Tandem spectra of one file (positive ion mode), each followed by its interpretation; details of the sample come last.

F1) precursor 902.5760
x = 625.5144 | int = 100
x = 341.3024 | int = 64 | assignment = C21H41O3+
x = 599.4987 | int = 17 | assignment = C39H67O4+
x = 95.0849 | int = 7 | assignment = C7H11+
x = 201.1623 | int = 5 | assignment = C15H21+
x = 131.0848 | int = 4 | assignment = C10H11+
x = 81.0693 | int = 4 | assignment = C6H9+
x = 395.3129 | int = 4 | assignment = C24H43O4+
x = 105.0691 | int = 4
x = 109.1005 | int = 4
x = 145.1001 | int = 3
x = 91.0535 | int = 3
x = 159.1156 | int = 3
x = 119.0847 | int = 3
Interpretation: Level 3: PI 38:5 | C47H81O13P | [M+NH4]+. Sum composition; the individual chains are not resolved. Observed at 10.1 min. Collision energy 27.

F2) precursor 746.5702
x = 184.0720 | int = 100 | assignment = C5H15NO4P+
x = 86.0960 | int = 2
x = 746.5644 | int = 2 | assignment = C41H81NO8P+ precursor
x = 185.0753 | int = 1
x = 124.9991 | int = 1
Interpretation: Ion C41H81NO8P+, likely [M+H]+ of C41H80NO8P; structure open. Observed at 11.4 min. Collision energy 27.

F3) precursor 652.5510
x = 337.2711 | int = 100 | assignment = C21H37O3+
x = 599.4988 | int = 32 | assignment = C39H67O4+
x = 617.5073 | int = 23
x = 339.2854 | int = 13
x = 263.2354 | int = 10 | assignment = C18H31O+
x = 338.2741 | int = 10
x = 335.2555 | int = 8 | assignment = C21H35O3+
x = 95.0850 | int = 7 | assignment = C7H11+
x = 261.2191 | int = 7 | assignment = C18H29O+
x = 81.0695 | int = 7 | assignment = C6H9+
x = 245.2253 | int = 5 | assignment = C18H29+
x = 109.1004 | int = 5 | assignment = C8H13+
x = 123.1161 | int = 4 | assignment = C9H15+
x = 135.1158 | int = 4
Interpretation: Ion C39H74NO6+, likely [M+NH4]+ of C39H70O6; structure open. Observed at 9.8 min. Collision energy 27.

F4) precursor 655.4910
x = 655.4862 | int = 100 | assignment = C39H68NaO6+ precursor
x = 319.2220 | int = 11 | assignment = C18H32NaO3+
x = 317.2064 | int = 5 | assignment = C18H30NaO3+
x = 375.2478 | int = 4 | assignment = C21H36NaO4+
x = 337.2714 | int = 2 | assignment = C21H37O3+
x = 373.2322 | int = 2 | assignment = C21H34NaO4+
x = 339.2872 | int = 1 | assignment = C21H39O3+
x = 602.5184 | int = 1
x = 340.2899 | int = 1
Interpretation: Ion C39H68NaO6+, likely [M+Na]+ of C39H68O6; structure open. Observed at 10.3 min. Collision energy 27.

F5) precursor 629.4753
x = 629.4706 | int = 100 | assignment = C37H66NaO6+ precursor
x = 317.2063 | int = 13 | assignment = C18H30NaO3+
x = 373.2322 | int = 7 | assignment = C21H34NaO4+
x = 313.2711 | int = 2 | assignment = C19H37O3+
x = 576.5029 | int = 2
x = 314.2752 | int = 1
x = 338.2742 | int = 1
x = 293.2071 | int = 1 | assignment = C16H30NaO3+
x = 337.2714 | int = 1 | assignment = C21H37O3+
x = 133.0850 | int = 1
Interpretation: Ion formula probably C37H66NaO6+. Observed at 10.2 min. Collision energy 27.

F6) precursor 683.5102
x = 542.4868 | int = 100 | assignment = C34H65NNaO2+
x = 640.4632 | int = 42 | assignment = C34H68NNaO6P+
x = 683.5054 | int = 26 | assignment = C36H73N2NaO6P+ precursor
x = 164.0071 | int = 25 | assignment = C2H8NNaO4P+
x = 560.4976 | int = 12 | assignment = C34H67NNaO3+
x = 120.9653 | int = 11
x = 184.0718 | int = 6
x = 208.2046 | int = 4
x = 524.4750 | int = 3
x = 502.4937 | int = 3
x = 622.4529 | int = 2
x = 520.5062 | int = 2
x = 145.9965 | int = 2
x = 209.2077 | int = 1
Interpretation: Ion formula C36H73N2NaO6P+; adduct and structure open. Observed at 10.9 min. Collision energy 27.

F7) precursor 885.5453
x = 283.0167 | int = 100 | assignment = C6H13NaO9P+
x = 603.5300 | int = 18
x = 625.5114 | int = 7
x = 885.5391 | int = 6 | assignment = C45H83NaO13P+ precursor
x = 265.0065 | int = 4
x = 203.0508 | int = 1
x = 643.5189 | int = 1
x = 95.0847 | int = 1
Interpretation: Ion C45H83NaO13P+, likely [M+Na]+ of C45H83O13P; structure open. Class: Glycerophospholipids. Observed at 10.7 min. Collision energy 27.

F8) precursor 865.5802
x = 605.5457 | int = 100 | assignment = C39H73O4+
x = 265.2505 | int = 6 | assignment = C18H33O+
x = 95.0849 | int = 6 | assignment = C7H11+
x = 109.1005 | int = 4 | assignment = C8H13+
x = 97.1004 | int = 3
x = 267.2661 | int = 3
x = 83.0847 | int = 3
x = 81.0692 | int = 3
x = 341.3029 | int = 3
x = 123.1158 | int = 2
x = 85.1004 | int = 2
x = 121.1001 | int = 2
x = 605.6034 | int = 2
x = 111.1160 | int = 2
Interpretation: Lipid PI 36:1 (C45H85O13P, [M+H]+); chains and positions are not fixed. Observed at 11.2 min. Collision energy 27.

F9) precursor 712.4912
x = 571.4682 | int = 100 | assignment = C37H63O4+
x = 430.2728 | int = 10
x = 429.2692 | int = 8
x = 695.4998 | int = 7
x = 121.1004 | int = 5 | assignment = C9H13+
x = 135.1159 | int = 4 | assignment = C10H15+
x = 81.0695 | int = 4 | assignment = C6H9+
x = 597.4836 | int = 4
x = 95.0850 | int = 4
x = 237.2194 | int = 3
x = 565.4745 | int = 3
x = 123.1162 | int = 3
x = 149.1318 | int = 3
x = 169.0573 | int = 2
Interpretation: Fragments are those of a phosphatidylethanolamine. Mass fits PE 34:4, C39H70NO8P, as [M+H]+. Sum composition; the individual chains are not resolved. Observed at 9.8 min. Collision energy 27.

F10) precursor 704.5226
x = 184.0720 | int = 100 | assignment = C5H15NO4P+
x = 704.5120 | int = 2 | assignment = C38H75NO8P+ precursor
x = 86.0959 | int = 2
Interpretation: Ion C38H75NO8P+, likely [M+H]+ of C38H74NO8P; structure open. Observed at 10.2 min. Collision energy 27.

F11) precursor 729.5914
x = 184.0719 | int = 100 | assignment = C5H15NO4P+
x = 588.5019 | int = 8
x = 86.0959 | int = 2
x = 124.9990 | int = 1
Interpretation: Lipid SM 36:2;O2 (C41H81N2O6P, [M+H]+); chains and positions are not fixed. Observed at 11.0 min. Collision energy 27.

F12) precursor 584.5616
x = 584.5573 | int = 100 | assignment = C36H74NO4+ precursor
x = 300.2875 | int = 11 | assignment = C18H38NO2+
x = 311.2921 | int = 10 | assignment = C20H39O2+
x = 328.3186 | int = 9 | assignment = C20H42NO2+
x = 283.2611 | int = 7 | assignment = C18H35O2+
x = 522.5210 | int = 3 | assignment = C34H68NO2+
x = 356.3492 | int = 1 | assignment = C22H46NO2+
x = 255.2297 | int = 1 | assignment = C16H31O2+
x = 133.0853 | int = 1
x = 89.0591 | int = 1
Interpretation: Ion formula probably C36H74NO4+. Observed at 10.5 min. Collision energy 27.

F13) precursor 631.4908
x = 631.4858 | int = 100 | assignment = C37H68NaO6+ precursor
x = 349.2321 | int = 6 | assignment = C19H34NaO4+
x = 375.2478 | int = 6 | assignment = C21H36NaO4+
x = 319.2219 | int = 5 | assignment = C18H32NaO3+
x = 277.2142 | int = 2 | assignment = C18H29O2+
x = 613.4762 | int = 2 | assignment = C37H66NaO5+
x = 301.2116 | int = 2 | assignment = C18H30NaO2+
x = 337.2712 | int = 2 | assignment = C21H37O3+
x = 249.1447 | int = 1 | assignment = C13H22NaO3+
x = 313.2715 | int = 1 | assignment = C19H37O3+
x = 206.1885 | int = 1
x = 179.1414 | int = 1 | assignment = C12H19O+
x = 351.2487 | int = 1 | assignment = C19H36NaO4+
x = 335.2537 | int = 1 | assignment = C19H36NaO3+
Interpretation: Ion C37H68NaO6+, likely [M+Na]+ of C37H68O6; structure open. Observed at 10.0 min. Collision energy 27.

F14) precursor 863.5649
x = 603.5305 | int = 100 | assignment = C39H71O4+
x = 95.0850 | int = 8 | assignment = C7H11+
x = 81.0695 | int = 5 | assignment = C6H9+
x = 109.1006 | int = 5 | assignment = C8H13+
x = 123.1161 | int = 4
x = 263.2350 | int = 4
x = 97.1006 | int = 4
x = 267.2663 | int = 3
x = 341.3026 | int = 3
x = 83.0851 | int = 3
x = 137.1315 | int = 2
x = 111.1163 | int = 2
x = 121.1004 | int = 2
x = 85.1008 | int = 1
Interpretation: Ion C45H84O13P+, likely [M+H]+ of C45H83O13P; structure open. Class: Glycerophospholipids. Observed at 10.8 min. Collision energy 27.

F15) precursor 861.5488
x = 601.5146 | int = 100 | assignment = C39H69O4+
x = 95.0850 | int = 7 | assignment = C7H11+
x = 81.0694 | int = 6 | assignment = C6H9+
x = 121.1004 | int = 5 | assignment = C9H13+
x = 109.1005 | int = 4
x = 97.1005 | int = 3
x = 135.1160 | int = 3
x = 93.0693 | int = 3
x = 123.1161 | int = 3
x = 341.3033 | int = 3
x = 620.4671 | int = 2
x = 261.2199 | int = 2
x = 111.1158 | int = 2
x = 149.1311 | int = 2
Interpretation: Ion C45H82O13P+, likely [M+H]+ of C45H81O13P; structure open. Observed at 10.2 min. Collision energy 27.

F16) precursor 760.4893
x = 619.4653 | int = 100 | assignment = C39H64NaO4+
x = 164.0072 | int = 70 | assignment = C2H8NNaO4P+
x = 597.4836 | int = 33
x = 120.9654 | int = 31
x = 717.4418 | int = 22 | assignment = C39H67NaO8P+
x = 760.4828 | int = 15 | assignment = C41H72NNaO8P+ precursor
x = 437.2033 | int = 4 | assignment = C21H35NaO6P+
x = 637.4764 | int = 4
x = 184.0721 | int = 3
x = 439.2191 | int = 3
x = 145.9967 | int = 2
x = 457.2292 | int = 2
x = 95.0850 | int = 1
x = 81.0694 | int = 1
Interpretation: Ion C41H72NNaO8P+, likely [M+Na]+ of C41H72NO8P; structure open. Class: Glycerophospholipids. Observed at 9.8 min. Collision energy 27.

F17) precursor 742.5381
x = 184.0721 | int = 100 | assignment = C5H15NO4P+
x = 601.5060 | int = 17
x = 86.0960 | int = 3
x = 600.5029 | int = 2
x = 742.5330 | int = 2 | assignment = C41H77NO8P+ precursor
x = 599.4990 | int = 2
x = 124.9991 | int = 1
Interpretation: Ion formula C41H77NO8P+; adduct and structure open. Observed at 10.3 min. Collision energy 27.

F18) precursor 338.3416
x = 338.3390 | int = 100 | assignment = C22H44NO+ precursor
x = 97.1006 | int = 75 | assignment = C7H13+
x = 83.0850 | int = 57 | assignment = C6H11+
x = 303.3025 | int = 53 | assignment = C22H39+
x = 135.1160 | int = 49 | assignment = C10H15+
x = 95.0850 | int = 40 | assignment = C7H11+
x = 321.3126 | int = 39 | assignment = C22H41O+
x = 149.1315 | int = 37 | assignment = C11H17+
x = 109.1005 | int = 35 | assignment = C8H13+
x = 81.0694 | int = 34 | assignment = C6H9+
x = 111.1162 | int = 33 | assignment = C8H15+
x = 121.1004 | int = 33 | assignment = C9H13+
x = 111.0797 | int = 24 | assignment = C7H11O+
x = 128.1062 | int = 22 | assignment = C7H14NO+
Interpretation: Ion C22H44NO+, likely [M+H]+ of C22H43NO; structure open. Class: Fatty Acyls. Observed at 10.1 min. Collision energy 27.

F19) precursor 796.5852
x = 184.0720 | int = 100 | assignment = C5H15NO4P+
x = 337.2711 | int = 5 | assignment = C21H37O3+
x = 86.0959 | int = 3
x = 124.9991 | int = 2
x = 599.4993 | int = 2
x = 796.5757 | int = 1 | assignment = C45H83NO8P+ precursor
Interpretation: Ion formula C45H83NO8P+; adduct and structure open. Observed at 11.0 min. Collision energy 27.

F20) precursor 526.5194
x = 526.5154 | int = 100 | assignment = C33H68NO3+ precursor
x = 256.2616 | int = 16 | assignment = C16H34NO+
x = 297.2766 | int = 12 | assignment = C19H37O2+
x = 270.2771 | int = 7 | assignment = C17H36NO+
x = 283.2610 | int = 5 | assignment = C18H35O2+
x = 284.2925 | int = 2 | assignment = C18H38NO+
x = 269.2454 | int = 2 | assignment = C17H33O2+
x = 242.2460 | int = 1 | assignment = C15H32NO+
x = 133.0851 | int = 1
x = 311.2925 | int = 1 | assignment = C20H39O2+
x = 89.0592 | int = 1
x = 274.2718 | int = 1 | assignment = C16H36NO2+
x = 327.1994 | int = 1
x = 298.3080 | int = 1
Interpretation: Ion formula probably C33H68NO3+. Observed at 10.3 min. Collision energy 27.

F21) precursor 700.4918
x = 559.4680 | int = 100 | assignment = C36H63O4+
x = 184.0720 | int = 13 | assignment = C5H15NO4P+
x = 256.2616 | int = 5 | assignment = C16H34NO+
x = 95.0850 | int = 4 | assignment = C7H11+
x = 225.2196 | int = 4
x = 121.1003 | int = 4
x = 109.1005 | int = 3
x = 81.0694 | int = 3
x = 517.4655 | int = 2
x = 93.0694 | int = 2
x = 185.0751 | int = 2
x = 123.1161 | int = 2
x = 261.2193 | int = 2
x = 641.4580 | int = 2
Interpretation: Ion formula C38H71NO8P+; adduct and structure open. Observed at 10.0 min. Collision energy 27.

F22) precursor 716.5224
x = 184.0720 | int = 100 | assignment = C5H15NO4P+
x = 282.2773 | int = 4
x = 86.0959 | int = 3
x = 716.5146 | int = 2 | assignment = C39H75NO8P+ precursor
x = 133.0851 | int = 1
Interpretation: Ion C39H75NO8P+, likely [M+H]+ of C39H74NO8P; structure open. Class: Glycerophospholipids. Observed at 9.8 min. Collision energy 27.

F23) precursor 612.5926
x = 612.5882 | int = 100 | assignment = C38H78NO4+ precursor
x = 356.3495 | int = 10 | assignment = C22H46NO2+
x = 328.3185 | int = 10 | assignment = C20H42NO2+
x = 283.2610 | int = 8 | assignment = C18H35O2+
x = 311.2921 | int = 8 | assignment = C20H39O2+
x = 550.5523 | int = 2 | assignment = C36H72NO2+
x = 299.2553 | int = 1 | assignment = C18H35O3+
x = 280.2332 | int = 1
x = 263.2351 | int = 1 | assignment = C18H31O+
x = 279.2296 | int = 1 | assignment = C18H31O2+
x = 577.5139 | int = 1
Interpretation: Ion formula C38H78NO4+; adduct and structure open. Observed at 11.4 min. Collision energy 27.

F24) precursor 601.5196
x = 601.5155 | int = 100 | assignment = C39H69O4+ precursor
x = 95.0849 | int = 22 | assignment = C7H11+
x = 81.0694 | int = 17 | assignment = C6H9+
x = 121.1002 | int = 14 | assignment = C9H13+
x = 135.1156 | int = 12 | assignment = C10H15+
x = 109.1004 | int = 11 | assignment = C8H13+
x = 83.0848 | int = 9 | assignment = C6H11+
x = 123.1156 | int = 9 | assignment = C9H15+
x = 93.0692 | int = 8 | assignment = C7H9+
x = 263.2347 | int = 8 | assignment = C18H31O+
x = 265.2509 | int = 7 | assignment = C18H33O+
x = 111.1162 | int = 6 | assignment = C8H15+
x = 149.1313 | int = 5 | assignment = C11H17+
x = 137.1317 | int = 5 | assignment = C10H17+
Interpretation: Ion formula C39H69O4+; adduct and structure open. Observed at 11.1 min. Collision energy 27.

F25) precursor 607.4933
x = 589.4781 | int = 100 | assignment = C37H65O5+
x = 277.2140 | int = 99 | assignment = C18H29O2+
x = 179.1417 | int = 92 | assignment = C12H19O+
x = 313.2712 | int = 83 | assignment = C19H37O3+
x = 351.2502 | int = 35 | assignment = C21H35O4+
x = 135.1159 | int = 23 | assignment = C10H15+
x = 121.1004 | int = 15 | assignment = C9H13+
x = 295.2243 | int = 12 | assignment = C18H31O3+
x = 607.4855 | int = 12 | assignment = C37H67O6+ precursor
x = 149.1313 | int = 12 | assignment = C11H17+
x = 99.0798 | int = 12 | assignment = C6H11O+
x = 95.0850 | int = 11 | assignment = C7H11+
x = 161.1313 | int = 11 | assignment = C12H17+
x = 259.2037 | int = 9 | assignment = C18H27O+
Interpretation: Ion formula probably C37H67O6+. Observed at 10.1 min. Collision energy 27.

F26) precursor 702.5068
x = 184.0721 | int = 100 | assignment = C5H15NO4P+
x = 185.0754 | int = 14
x = 561.4841 | int = 8 | assignment = C36H65O4+
x = 86.0960 | int = 2
x = 124.9991 | int = 1
Interpretation: Ion formula C38H73NO8P+; adduct and structure open. Observed at 10.5 min. Collision energy 27.

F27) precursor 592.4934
x = 277.2142 | int = 100 | assignment = C18H29O2+
x = 189.1108 | int = 62 | assignment = C9H17O4+
x = 125.0953 | int = 47 | assignment = C8H13O+
x = 171.1004 | int = 29 | assignment = C9H15O3+
x = 295.2245 | int = 27 | assignment = C18H31O3+
x = 161.1314 | int = 26 | assignment = C12H17+
x = 97.1007 | int = 23 | assignment = C7H13+
x = 151.1107 | int = 19 | assignment = C10H15O+
x = 95.0850 | int = 16 | assignment = C7H11+
x = 179.1418 | int = 16 | assignment = C12H19O+
x = 99.0799 | int = 16 | assignment = C6H11O+
x = 81.0695 | int = 13 | assignment = C6H9+
x = 133.1003 | int = 13 | assignment = C10H13+
x = 259.2037 | int = 13 | assignment = C18H27O+
Interpretation: Ion formula probably C36H66NO5+. Observed at 10.0 min. Collision energy 27.

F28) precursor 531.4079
x = 104.9998 | int = 100 | assignment = C3H5O2S+
x = 345.2065 | int = 13 | assignment = C18H33O4S+
x = 97.1006 | int = 10 | assignment = C7H13+
x = 85.1007 | int = 10 | assignment = C6H13+
x = 111.1162 | int = 9 | assignment = C8H15+
x = 123.0101 | int = 9 | assignment = C3H7O3S+
x = 83.0851 | int = 3
x = 273.1863 | int = 3
x = 291.1972 | int = 3
x = 531.4026 | int = 2 | assignment = C30H59O5S+ precursor
x = 99.1161 | int = 2
x = 177.0199 | int = 2
x = 77.0051 | int = 1
x = 89.0049 | int = 1
Interpretation: Ion C30H59O5S+, likely [M+H]+ of C30H58O5S; structure open. Observed at 10.1 min. Collision energy 27.
Candidates for C30H58O5S [M+H]+, with the chance of each: Didodecyl 3,3'-sulphinylbispropionate, CCCCCCCCCCCCOC(=O)CC[S+]([O-])CCC(=O)OCCCCCCCCCCCC, p=0.44 | CCCCCCCCCCCCOC(=O)CCSCCC(=O)OCCCCCCC(O)CCCCC, p=0.04 | CCCCCCCCCCCCOC(=O)CCSCC(O)C(=O)OCCCCCCCCCCCC, p=0.03 | CCCCCCCCCCCCOC(=O)CCSCCC(=O)OCCCCCCCCCCCCO (in silico), p=0.03 | something else, p=0.46

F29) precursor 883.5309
x = 283.0167 | int = 100 | assignment = C6H13NaO9P+
x = 601.5148 | int = 15
x = 623.4966 | int = 8
x = 883.5229 | int = 5 | assignment = C45H81NaO13P+ precursor
x = 265.0059 | int = 3
x = 641.5070 | int = 1
x = 203.0508 | int = 1
x = 95.0849 | int = 1
Interpretation: Ion C45H81NaO13P+, likely [M+Na]+ of C45H81O13P; structure open. Class: Glycerophospholipids. Observed at 10.2 min. Collision energy 27.

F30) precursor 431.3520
x = 167.0691 | int = 100 | assignment = C9H11O3+
x = 431.3489 | int = 40 | assignment = C28H47O3+ precursor
x = 207.1001 | int = 20 | assignment = C12H15O3+
x = 193.0845 | int = 14 | assignment = C11H13O3+
x = 151.0744 | int = 14 | assignment = C9H11O2+
x = 221.1156 | int = 10 | assignment = C13H17O3+
x = 165.0899 | int = 8 | assignment = C10H13O2+
x = 203.1053 | int = 7 | assignment = C13H15O2+
x = 217.1207 | int = 7 | assignment = C14H17O2+
x = 177.0898 | int = 7 | assignment = C11H13O2+
x = 413.3385 | int = 6 | assignment = C28H45O2+
x = 179.0690 | int = 6 | assignment = C10H11O3+
x = 189.0897 | int = 6 | assignment = C12H13O2+
x = 181.0847 | int = 6 | assignment = C10H13O3+
Interpretation: Ion formula C28H47O3+; adduct and structure open. Class: Prenol lipids. Observed at 9.8 min. Collision energy 27.

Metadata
Organism or sample type: Helicoverpa armigera
MS platform: Thermo Fusion Tribrid Orbitrap
Treatment: artificial diet (control)
Medium: artificial diet
Method: positive mode
Material: whole larvae
Time: early response (0.5-6 h)
Run details: sample source: Early
Title: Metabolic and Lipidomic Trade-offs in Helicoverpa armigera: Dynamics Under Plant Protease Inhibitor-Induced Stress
